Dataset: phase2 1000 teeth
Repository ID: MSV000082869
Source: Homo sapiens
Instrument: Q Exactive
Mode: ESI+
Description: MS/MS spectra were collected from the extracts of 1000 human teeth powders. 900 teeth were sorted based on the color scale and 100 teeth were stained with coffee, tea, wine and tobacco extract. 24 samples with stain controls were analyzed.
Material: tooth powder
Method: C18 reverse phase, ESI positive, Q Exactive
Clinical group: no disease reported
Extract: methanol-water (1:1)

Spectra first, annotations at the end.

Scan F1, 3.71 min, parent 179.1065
- tall, over 50%: 179.1066 [C11H15O2+ precursor] 137.0597 [C8H9O2+] 109.0648 [C7H9O+]
- short, up to 15%: 155.9748 91.0543 161.1326
Scan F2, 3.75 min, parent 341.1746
- tall, over 50%: 341.1749 [C21H25O4+ precursor] 323.1640 [C21H23O3+]
- medium, 15 to 50%: 313.1792 [C20H25O3+]
- short, up to 15%: 299.1271 [C18H19O4+] 298.1549 283.1324 [C18H19O3+] 311.1268 [C19H19O4+] 326.1518 270.1240 271.1324 298.1203 299.1631 229.0856
Scan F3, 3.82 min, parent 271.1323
- tall, over 50%: 121.0284 [C7H5O2+]
- medium, 15 to 50%: 271.1325 [C17H19O3+ precursor]
- short, up to 15%: 229.0860 [C14H13O3+] 177.0907 88.1123 135.0442
Scan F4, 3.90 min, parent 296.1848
- tall, over 50%: 163.0754 [C10H11O2+] 205.1224 [C13H17O2+]
- medium, 15 to 50%: 177.0910 [C11H13O2+]
- short, up to 15%: 219.1381 [C14H19O2+] 146.0600 135.0802 123.1169 202.1066 116.1069 173.0711
Scan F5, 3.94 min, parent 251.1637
- tall, over 50%: 191.1430 [C13H19O+] 251.1640 [C15H23O3+ precursor]
- medium, 15 to 50%: 205.1589 [C14H21O+]
- short, up to 15%: 233.1535 [C15H21O2+] 135.0801 [C9H11O+] 93.0698 [C7H9+] 165.1276 [C11H17O+] 195.1014 [C11H15O3+] 107.0853 [C8H11+] 131.0855 [C10H11+] 121.1010 [C9H13+] 149.0958 [C10H13O+] 95.0855 187.1479 121.0645 99.0804 105.0699 133.1013 177.0911 173.1322 81.0700 109.1014 79.0543
Scan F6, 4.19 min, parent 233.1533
- tall, over 50%: 191.1066 [C12H15O2+]
- medium, 15 to 50%: 149.0598 [C9H9O2+] 233.1532 [C15H21O2+ precursor]
- short, up to 15%: 121.0648 [C8H9O+] 173.0965 [C12H13O+] 201.1024 163.1120 [C11H15O+] 185.0517 158.0734
Scan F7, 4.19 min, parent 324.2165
- tall, over 50%: 163.0754 [C10H11O2+] 205.1224 [C13H17O2+]
- medium, 15 to 50%: 324.2165 [C18H30NO4+ precursor] 95.0491 [C6H7O+] 145.0861 [C7H13O3+] 113.0597 [C6H9O2+]
- short, up to 15%: 282.0760 158.0636 202.1078 [C9H16NO4+] 101.0597 [C5H9O2+] 123.1166 [C9H15+] 81.0700 [C6H9+] 116.0161 84.0446 [C4H6NO+] 85.0650 [C5H9O+] 135.0801 [C9H11O+] 102.0910 [C5H12NO+] 131.0688 171.1249 173.1528 84.0807 191.1064 96.0836 119.0855 274.2825 197.0612 127.0752 139.8483 91.9024 98.8905 102.1155
Scan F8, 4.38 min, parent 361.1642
- tall, over 50%: 235.0966 [C13H15O4+] 247.0965 [C14H15O4+] 361.1649 [C20H25O6+ precursor]
- medium, 15 to 50%: 233.0809 [C13H13O4+] 219.1017 [C13H15O3+] 109.0649 [C7H9O+] 113.0597 [C6H9O2+] 179.0704 [C10H11O3+] 221.1172 [C13H17O3+] 315.1590 [C19H23O4+]
- short, up to 15%: 191.1065 [C12H15O2+] 181.0859 [C10H13O3+] 249.1121 [C14H17O4+] 205.0861 [C12H13O3+] 333.1691 [C19H25O5+] 83.0492 [C5H7O+] 273.1119 [C16H17O4+] 207.1012 [C12H15O3+] 153.0912 [C9H13O2+] 161.0602 [C10H9O2+] 231.1018 [C14H15O3+] 139.0390 [C7H7O3+] 201.0910 [C13H13O2+] 301.1430 [C18H21O4+] 173.0963 [C12H13O+] 111.0442 [C6H7O2+] 81.0701 [C6H9+] 301.1065 [C17H17O5+] 85.0648 [C5H9O+] 203.1066 [C13H15O2+] 177.0553 [C10H9O3+] 163.0755 [C10H11O2+] 277.1066 [C15H17O5+] 287.1633 [C18H23O3+] 177.0908 [C11H13O2+] 189.0907 [C12H13O2+]
Scan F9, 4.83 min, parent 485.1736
- tall, over 50%: 368.0951 [C20H18NO4S+]
- medium, 15 to 50%: 382.1470 [C22H24NO3S+] 485.1739 [C25H29N2O6S+ precursor] 428.1525 [C23H26NO5S+]
- short, up to 15%: 340.1002 [C19H18NO3S+] 367.1248 [C24H19N2S+] 354.1528 [C21H24NO2S+] 366.1160 [C21H20NO3S+] 354.1151 392.1314 353.1087 353.0709 364.1364
Scan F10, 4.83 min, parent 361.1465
- tall, over 50%: 277.0527 [C14H13O4S+] 319.0999 [C17H19O4S+]
- medium, 15 to 50%: 166.0989 [C10H14O2+•] 197.0631 [C10H13O2S+] 165.0911 [C10H13O2+] 259.0424 [C14H11O3S+] 163.0757 [C10H11O2+]
- short, up to 15%: 276.0446 [C14H12O4S+•] 318.0915 [C17H18O4S+•] 151.0757 [C9H11O2+] 155.0159 [C7H7O2S+] 192.1018 193.1049 [C12H17S+] 123.0441 [C7H7O2+] 231.0475 [C13H11O2S+] 361.1476 [C20H25O4S+ precursor] 164.0832 124.0518 244.0738 275.0365 [C14H11O4S+] 262.0293 137.0958 109.1011 301.0905 243.0645
Scan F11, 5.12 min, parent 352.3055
- tall, over 50%: 89.0598
- medium, 15 to 50%: 335.2790 [C18H39O5+] 195.1226 [C8H19O5+] 133.0859 85.1013 [C6H13+] 143.0703 [C7H11O3+]
- short, up to 15%: 177.1123 277.1438 151.0966 [C6H15O4+] 107.0705 [C4H11O3+] 229.2164 83.0857 138.0494
Scan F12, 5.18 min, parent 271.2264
- tall, over 50%: 85.1013 [C6H13+] 271.2277 [C16H31O3+ precursor] 113.0963 [C7H13O+] 95.0856 [C7H11+] 97.1013 [C7H13+] 83.0858 [C6H11+] 81.0701 [C6H9+] 217.1954 [C16H25+] 109.1013 [C8H13+]
- medium, 15 to 50%: 105.0338 123.1171 [C9H15+] 121.1013 [C9H13+] 99.0804 [C6H11O+] 107.0854 [C8H11+] 111.1168 133.1015 [C10H13+] 235.2054 [C16H27O+] 225.2206 135.1170 [C10H15+] 137.1325 [C10H17+] 161.1326 151.1481 [C11H19+] 253.2168 207.2108 119.0854 [C9H11+] 147.1168 [C11H15+]
- short, up to 15%: 93.0699 [C7H9+] 151.1120 125.1323 139.1124 179.1431 85.0649 [C5H9O+] 153.1269 [C10H17O+] 149.1328 [C11H17+] 137.0960 79.0547 [C6H7+]
Scan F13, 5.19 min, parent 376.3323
- tall, over 50%: 376.3325 [C23H42N3O+ precursor] 95.0604 [C5H7N2+] 112.0870 [C5H10N3+]
- short, up to 15%: 358.3229 [C23H40N3+]
Scan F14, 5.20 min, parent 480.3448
- tall, over 50%: 480.3450 [C24H51NO6P+ precursor] 104.1070 [C5H14NO+]
- medium, 15 to 50%: 86.0966 [C5H12N+] 184.0734 [C5H15NO4P+] 124.9999 [C2H6O4P+] 181.0262 [C5H10O5P+]
- short, up to 15%: 240.1001 [C8H19NO5P+] 438.1767 371.1613 396.1638
Scan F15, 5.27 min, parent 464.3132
- tall, over 50%: 292.2994 [C20H38N+] 310.3099 [C20H40NO+]
- medium, 15 to 50%: 464.3135 [C23H47NO6P+ precursor] 446.3033 [C23H45NO5P+]
- short, up to 15%: 95.0855 [C7H11+] 84.0808 [C5H10N+] 390.2746 155.0105 [C3H8O5P+] 81.0699 [C6H9+] 98.9841 [H4O4P+] 109.1010 142.0260 173.0212 123.1173 83.0856
Scan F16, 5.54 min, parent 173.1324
- tall, over 50%: 173.1326 [C13H17+ precursor]
- medium, 15 to 50%: 131.0857 [C10H11+]
- short, up to 15%: 145.1012 [C11H13+] 158.1093 [C12H14+•] 149.9406 100.1121 119.0856 [C9H11+] 128.1434 143.0857 [C11H11+] 144.0933 [C11H12+•] 171.1172 90.9034 105.0698 [C8H9+] 131.9298 86.0966 130.0779 86.0601 129.0695 114.0545
Scan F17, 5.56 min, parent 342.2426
- tall, over 50%: 113.0597 [C6H9O2+] 119.0854 [C9H11+] 301.1414 264.2690
- medium, 15 to 50%: 121.0028
Scan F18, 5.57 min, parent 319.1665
- tall, over 50%: 319.1667 [C20H24NaO2+ precursor]
- medium, 15 to 50%: 89.0598
- short, up to 15%: 151.0969 85.1015 [C6H13+] 115.0393 123.1169 [C9H15+] 81.0701 [C6H9+] 184.8416 130.9929

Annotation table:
F1 (179.1065): C11H15O2+; most likely C11H14O2 as [M+H]+. No structure assigned.
F2 (341.1746): Ion formula C21H25O4+; adduct and structure open.
F3 (271.1323): Ion formula C17H19O3+; adduct and structure open. Confidence 0.99.
F4 (296.1848): Ion formula probably C16H26NO4+.
F5 (251.1637): Ion formula C15H23O3+; adduct and structure open.
F6 (233.1533): Ion formula C15H21O2+; adduct and structure open. Confidence 1.00.
F7 (324.2165): Ion formula C18H30NO4+; adduct and structure open.
F8 (361.1642): Ion formula C20H25O6+; adduct and structure open. Confidence 1.00.
F9 (485.1736): C25H29N2O6S+; most likely C25H28N2O6S as [M+H]+. No structure assigned. Class: Carboxylic acids and derivatives. Confidence 0.98.
F10 (361.1465): Ion C20H25O4S+; neutral C20H24O4S, RDBE 9; structure open.
F11 (352.3055): C18H42NO5+; most likely C18H38O5 as [M+NH4]+. No structure assigned. Class: Organooxygen compounds. Confidence 0.99.
Candidates for C18H38O5 [M+NH4]+, with the chance of each: 2-[2-[2-(2-decoxyethoxy)ethoxy]ethoxy]ethanol, CCCCCCCCCCOCCOCCOCCOCCO (37%) | 2-[2-[2-[2-(8-methylnonoxy)ethoxy]ethoxy]ethoxy]ethanol, CC(C)CCCCCCCOCCOCCOCCOCCO (5%) | none of these (58%)
F12 (271.2264): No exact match. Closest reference: FA 18:1;O2 ([M+H]+ 315.2530), shifted by -44.0262 (-C2H4O). Formula C16H30O3, [M+H]+. Treat the relationship as a lead only.
F13 (376.3323): C23H42N3O+; most likely C23H41N3O as [M+H]+. No structure assigned. Class: Fatty Acyls. Confidence 0.98.
F14 (480.3448): C24H51NO6P+; most likely C24H50NO6P as [M+H]+. No structure assigned. Class: Glycerophospholipids. Confidence 0.97.
F15 (464.3132): C23H47NO6P+; most likely C23H46NO6P as [M+H]+. No structure assigned. Class: Glycerophospholipids.
Candidates for C23H46NO6P [M+H]+, with the chance of each: CCCCCC=CCC=CCCCCCCCCNCCOP(=O)(O)OCC(O)CO (in silico) (13%) | none of these (87%)
F16 (173.1324): Ion formula C13H17+; adduct and structure open. Confidence 1.00.
F17 (342.2426): Ion formula C22H32NO2+; adduct and structure open. Confidence 0.92.
F18 (319.1665): Ion formula C20H24NaO2+; adduct and structure open. This ion alone may not settle the call.
